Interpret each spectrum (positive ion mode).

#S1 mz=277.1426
55.0549,7 / 67.0550,7 / 81.0704,10 C6H9+ / 93.0703,20 C7H9+
95.0859,8 C7H11+ / 107.0856,10 C8H11+ / 109.0653,8 C7H9O+ / 119.0857,9 C9H11+
121.1012,15 C9H13+ / 123.0805,9 C8H11O+ / 135.1169,7 C10H15+ / 139.0753,9
151.0756,11 C9H11O2+ / 157.1005,7 C12H13+ / 163.0747,7 C10H11O2+ / 165.0903,23
171.1166,7 C13H15+ / 175.1107,7 / 185.1321,11 C14H17+ / 187.1115,7 C13H15O+
189.0908,28 C12H13O2+ / 189.1273,12 C13H17O+ / 203.1064,22 C13H15O2+ / 203.1427,9 C14H19O+
213.1271,19 C15H17O+ / 213.1632,8 / 215.1072,29 / 216.1122,7
217.1225,19 C14H17O2+ / 231.1378,100 C15H19O2+ / 231.1723,8 / 232.1393,8
241.1219,36 C16H17O2+ / 259.1327,78 C16H19O3+ / 259.1661,9 / 277.1436,31 C16H21O4+ precursor
Result: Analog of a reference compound (CC(C(=O)O)=C1CCC2(C)CCC(=O)C(C)C2C1=O); mass difference +12.0000, +C. 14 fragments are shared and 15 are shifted. So [M+H]+ of C16H20O4. The formula is firmer than the structure. Retention 4.1 min.

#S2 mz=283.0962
115.0545,23 C9H7+ / 117.0702,36 C9H9+ / 123.0442,35 C7H7O2+ / 129.0698,11 C10H9+
131.0855,9 C10H11+ / 133.0649,7 C9H9O+ / 134.0681,6 / 143.0493,17 C10H7O+
145.0645,14 C10H9O+ / 173.0597,100 C11H9O2+ / 174.0633,5 / 191.0854,7 C15H11+
219.0802,13 C16H11O+ / 237.0910,21 C16H13O2+ / 237.1635,10 / 265.0861,5 C17H13O3+
283.0954,20 C17H15O4+ precursor
Result: Composition C17H15O4+; not identified further. Retention 4.2 min.

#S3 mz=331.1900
81.0705,14 C6H9+ / 93.0703,12 C7H9+ / 95.0859,13 C7H11+ / 105.0703,13 C8H9+
107.0857,22 C8H11+ / 109.1016,15 C8H13+ / 119.0859,12 C9H11+ / 121.0647,12 C8H9O+
121.1011,16 C9H13+ / 133.1010,18 C10H13+ / 135.0802,13 C9H11O+ / 135.1167,11 C10H15+
145.1009,16 C11H13+ / 147.0801,15 C10H11O+ / 147.1167,10 C11H15+ / 157.1007,12 C12H13+
159.1166,12 C12H15+ / 161.0961,10 C11H13O+ / 163.0755,10 C10H11O2+ / 169.1007,10 C13H13+
171.1166,10 C13H15+ / 187.1117,13 C13H15O+ / 203.1061,12 C13H15O2+ / 209.1330,12 C16H17+
211.1118,13 C15H15O+ / 229.1228,11 C15H17O2+ / 239.1789,27 C18H23+ / 249.1638,13 C19H21+
267.1744,54 C19H23O+ / 268.1780,10 / 269.1894,14 C19H25O+ / 285.1854,65 C19H25O2+
285.2173,12 / 313.1789,23 / 313.2127,9 / 331.1900,100 C20H27O4+ precursor
Result: Composition C20H27O4+; not identified further. Retention 3.7 min.

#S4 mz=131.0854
71.9297,4 / 72.9378,9 / 84.0813,2 / 86.0968,3
87.0044,4 / 90.9482,5 / 91.0547,62 C7H7+ / 92.0581,3
99.0036,3 / 103.0546,5 C8H7+ / 107.9505,4 / 113.9638,7
115.0544,3 C9H7+ / 116.0623,12 C9H8+• / 122.0193,10 / 125.9613,6
129.0700,12 / 131.0855,100 C10H11+ precursor
Result: Composition C10H11+; not identified further. Retention 4.0 min.

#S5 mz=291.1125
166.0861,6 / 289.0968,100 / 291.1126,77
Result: C18H15N2O2+ fits the precursor and fragments; [M+H]+ of C18H14N2O2. Structure not assigned. Retention 4.4 min.

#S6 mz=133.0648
79.0548,3 C6H7+ / 91.0548,4 C7H7+ / 103.0546,2 C8H7+ / 105.0703,46 C8H9+
106.0735,2 / 133.0649,100 C9H9O+ precursor
Result: Composition C9H9O+; not identified further. Retention 4.2 min.

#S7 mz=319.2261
69.0705,10 C5H9+ / 81.0707,11 C6H9+ / 91.0545,16 C7H7+ / 93.0701,13 C7H9+
95.0859,18 C7H11+ / 107.0857,27 C8H11+ / 109.1017,40 C8H13+ / 119.0857,22 C9H11+
121.1013,24 C9H13+ / 123.1169,18 C9H15+ / 131.0857,15 C10H11+ / 133.1009,16 C10H13+
135.1171,20 C10H15+ / 145.1008,13 C11H13+ / 147.1169,27 C11H15+ / 151.1122,12 C10H15O+
157.1011,15 C12H13+ / 159.1167,38 C12H15+ / 161.1328,14 C12H17+ / 173.1324,15 C13H17+
181.1014,10 / 185.1331,16 C14H17+ / 194.1177,36 / 199.1482,16 C15H19+
209.1324,30 / 211.1475,21 / 217.1583,11 C15H21O+ / 223.1483,31 C17H19+
237.1631,15 C18H21+ / 245.2271,13 C18H29+ / 255.1743,13 C18H23O+ / 255.2106,54 C19H27+
256.2138,11 / 263.1800,26 / 273.2211,100 C19H29O+ / 301.2163,39 C20H29O2+
Result: Composition C20H31O3+; not identified further. Likely class: Prenol lipids. Retention 4.5 min.

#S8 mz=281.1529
105.0699,4 C8H9+ / 107.0494,100 C7H7O+ / 121.0648,10 C8H9O+ / 133.0647,82 C9H9O+
145.0652,5 C10H9O+ / 147.0803,47 C10H11O+ / 161.0962,12 C11H13O+ / 187.1116,39 C13H15O+
225.0922,5 C15H13O2+ / 235.1477,5 C18H19+ / 281.1533,19 C19H21O2+ precursor
Result: Composition C19H21O2+; not identified further. Retention 3.7 min.

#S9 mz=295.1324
199.0751,13 C13H11O2+ / 209.0959,8 C15H13O+ / 211.0750,15 C14H11O2+ / 219.0803,12 C16H11O+
225.0901,5 / 237.0907,100 C16H13O2+ / 238.0940,8 / 295.1292,13
Result: Composition C19H19O3+; not identified further. Retention 3.8 min.
Possible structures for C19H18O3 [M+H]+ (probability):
O=C1C=CCCc2ccc(O)c(c2)-c2cc(ccc2O)CC1: 15%
O=C1C=CCCCc2ccc(O)c(c2)-c2cc(ccc2O)C1: 3%
something else: 82%

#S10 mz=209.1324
56.9656,8 / 141.0695,3 C11H9+ / 153.0701,3 C12H9+ / 165.0701,7 C13H9+
167.0854,57 C13H11+ / 179.0851,6 C14H11+ / 180.0927,11 C14H12+• / 181.1012,16 C14H13+
194.1089,10 C15H14+• / 209.1323,100 C16H17+ precursor
Result: Composition C16H17+; not identified further. Retention 4.1 min.

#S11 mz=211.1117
69.0343,1 C4H5O+ / 69.0707,1 C5H9+ / 81.0348,1 / 81.0703,1 C6H9+
88.9723,1 / 97.1010,1 / 106.1281,1 / 112.9270,1
135.0090,1 / 151.1115,3 / 155.0857,5 C12H11+ / 167.0712,2
167.0853,6 C13H11+ / 169.1011,3 C13H13+ / 178.0779,2 C14H10+• / 181.0645,3 C13H9O+
183.0818,2 / 183.1173,10 C14H15+ / 193.1011,16 C15H13+ / 196.0882,11 C14H12O+•
211.1117,100 C15H15O+ precursor
Result: Composition C15H15O+; not identified further. Retention 4.4 min.

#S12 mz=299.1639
81.0708,6 C6H9+ / 93.0702,5 C7H9+ / 107.0859,18 C8H11+ / 109.1015,8 C8H13+
119.0858,7 C9H11+ / 121.1014,5 C9H13+ / 131.0856,16 C10H11+ / 133.0649,7 C9H9O+
133.1012,6 C10H13+ / 143.0852,4 C11H11+ / 145.1008,17 C11H13+ / 147.0805,6 C10H11O+
147.1172,6 C11H15+ / 155.0856,100 C12H11+ / 156.0896,4 / 159.1155,4
169.1014,5 C13H13+ / 171.0807,4 C12H11O+ / 171.1170,11 C13H15+ / 179.0342,8
183.1168,7 C14H15+ / 195.1169,5 C15H15+ / 197.0970,7 C14H13O+ / 197.1326,7 C15H17+
209.1326,10 C16H17+ / 210.1360,8 / 211.1483,30 C16H19+ / 235.1480,5 C18H19+
252.1835,7 / 253.1585,57 C18H21O+ / 253.1950,20 / 281.2262,5
299.1641,77 C19H23O3+ precursor
Result: Composition C19H23O3+; not identified further. Retention 4.4 min.

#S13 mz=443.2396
54.0243,2 / 59.9641,2 / 61.9809,2 / 68.0249,2
78.9243,2 / 81.0703,4 C6H9+ / 93.0700,3 C7H9+ / 95.0858,4 C7H11+
107.0856,5 C8H11+ / 109.1015,3 C8H13+ / 119.0856,3 C9H11+ / 121.1008,4 C9H13+
143.8251,2 / 146.8889,2 / 147.1161,3 C11H15+ / 181.7882,3
197.1313,4 / 318.1311,3 / 403.2462,13 / 425.2290,27 C24H34NaO5+
426.2341,4 / 443.2391,100 C24H36NaO6+ precursor
Result: Likely formula C24H36O6 ([M+Na]+, ion C24H36NaO6+). Retention 4.0 min.

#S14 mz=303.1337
55.0549,4 C4H7+ / 119.0856,5 C9H11+ / 124.0758,26 C7H10NO+ / 138.0915,4 C8H12NO+
145.1017,6 C11H13+ / 147.1173,4 C11H15+ / 148.0756,15 C9H10NO+ / 149.0789,13
161.0964,5 C11H13O+ / 180.1016,100 C10H14NO2+ / 201.1263,5 / 215.0816,5 C12H11N2O2+
229.1342,7 C14H17N2O+ / 239.1787,7 / 243.1134,9 C14H15N2O2+ / 257.1283,31 C15H17N2O2+
257.1895,11 / 285.1237,30 C16H17N2O3+ / 285.1845,9
Result: Likely formula C16H18N2O4 ([M+H]+, ion C16H19N2O4+). Retention 3.6 min.
Possible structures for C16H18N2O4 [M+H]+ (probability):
C=CC1=C(C)C(=CC2=C(C)C(CCC(=O)O)C(=O)N2)NC1=O: 16%
something else: 84%

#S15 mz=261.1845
81.0704,6 C6H9+ / 83.0860,9 C6H11+ / 95.0859,6 C7H11+ / 105.0701,4 C8H9+
107.0860,4 C8H11+ / 121.1011,6 C9H13+ / 133.1011,19 C10H13+ / 145.1010,9 C11H13+
147.1167,9 C11H15+ / 159.1167,48 C12H15+ / 173.1321,5 C13H17+ / 179.1063,7 C11H15O2+
185.1326,5 C14H17+ / 187.1478,8 C14H19+ / 215.1792,100 C16H23+ / 216.1827,7
225.1634,5 C17H21+ / 243.1740,12 C17H23O+ / 261.1845,50 C17H25O2+ precursor
Result: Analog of (5xi,9xi,13alpha)-Pimara-7,15-dien-18-oic acid (C=CC1(C)CCC2C(=CCC3C(C)(C(=O)O)CCCC23C)C1); mass difference -42.0470, -C3H6. (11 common, 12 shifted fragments) Formula C17H24O2, [M+H]+. The formula is firmer than the structure. Retention 3.8 min.

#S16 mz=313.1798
55.0550,18 C4H7+ / 81.0703,10 C6H9+ / 83.0861,26 C6H11+ / 85.0656,10 C5H9O+
95.0861,14 C7H11+ / 105.0698,12 C8H9+ / 107.0859,15 C8H11+ / 109.1015,15 C8H13+
119.0856,13 C9H11+ / 121.1019,7 C9H13+ / 123.0802,6 C8H11O+ / 126.0915,22
131.0855,12 C10H11+ / 145.1010,11 C11H13+ / 147.0802,20 C10H11O+ / 147.1178,9 C11H15+
155.0856,6 C12H11+ / 157.1007,10 C12H13+ / 171.1165,10 C13H15+ / 173.0963,12 C12H13O+
181.1010,7 C14H13+ / 185.0955,11 C13H13O+ / 187.1119,12 C13H15O+ / 197.1321,8 C15H17+
199.1122,7 C14H15O+ / 209.1327,9 C16H17+ / 211.1114,33 C15H15O+ / 225.1270,10 C16H17O+
239.1786,7 / 249.1621,7 / 253.0854,41 / 267.1741,100 C19H23O+
268.1777,13 / 295.1708,11 / 295.2035,12 / 313.1792,32 C20H25O3+ precursor
Result: Composition C20H25O3+; not identified further. Retention 3.8 min.

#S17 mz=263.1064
91.0549,4 C7H7+ / 107.0496,3 C7H7O+ / 119.0494,6 C8H7O+ / 131.0492,4 C9H7O+
135.0442,11 C8H7O2+ / 151.0751,4 / 157.0658,4 C11H9O+ / 169.0648,3 C12H9O+
194.0721,2 / 203.1053,2 / 207.0802,4 C15H11O+ / 217.1009,9 C17H13+
220.0877,4 / 227.0864,2 C18H11+ / 233.0959,8 C17H13O+ / 235.1117,13 C17H15O+
245.0961,49 C18H13O+ / 245.1497,3 / 246.0997,3 / 248.0831,11 C17H12O2+•
261.0919,4 / 263.1065,100 C18H15O2+ precursor
Result: Composition C18H15O2+; not identified further. Retention 4.2 min.

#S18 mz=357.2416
81.0704,18 C6H9+ / 93.0700,6 C7H9+ / 95.0859,10 C7H11+ / 105.0704,7 C8H9+
107.0858,16 C8H11+ / 109.1014,8 C8H13+ / 119.0859,12 C9H11+ / 121.1015,9 C9H13+
131.0853,11 C10H11+ / 133.1011,8 C10H13+ / 135.1170,8 C10H15+ / 145.1006,10 C11H13+
147.1167,13 C11H15+ / 155.0695,6 C8H11O3+ / 159.1161,27 C12H15+ / 161.1320,12 C12H17+
163.1471,5 / 171.1167,9 C13H15+ / 173.1324,11 C13H17+ / 179.1075,5 C11H15O2+
185.1322,6 C14H17+ / 197.1324,5 C15H17+ / 199.1482,12 C15H19+ / 211.1495,5
213.1637,11 C16H21+ / 232.0934,5 / 251.1785,5 / 253.1938,7
255.2105,7 C19H27+ / 281.2262,7 C21H29+ / 293.2246,5 / 311.2361,7
321.2216,6 C23H29O+ / 339.2314,17 C23H31O2+ / 352.2793,6 / 357.2417,100 C23H33O3+ precursor
Result: Composition C23H33O3+; not identified further. Likely class: Steroids and steroid derivatives. Retention 3.7 min.

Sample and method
Species: Rattus norvegicus
Acquired on: Q Exactive
Extract: methanol-water methanol-water (1:1)
Material: feces
Strain: Sprague Dawley
Time: time point 2
Treatment: control diet
Method: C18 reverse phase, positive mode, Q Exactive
Latitude and longitude as deposited: 42.06 N, 87.67 W
Project: ONR Primary - Stool and Plasma
Keywords: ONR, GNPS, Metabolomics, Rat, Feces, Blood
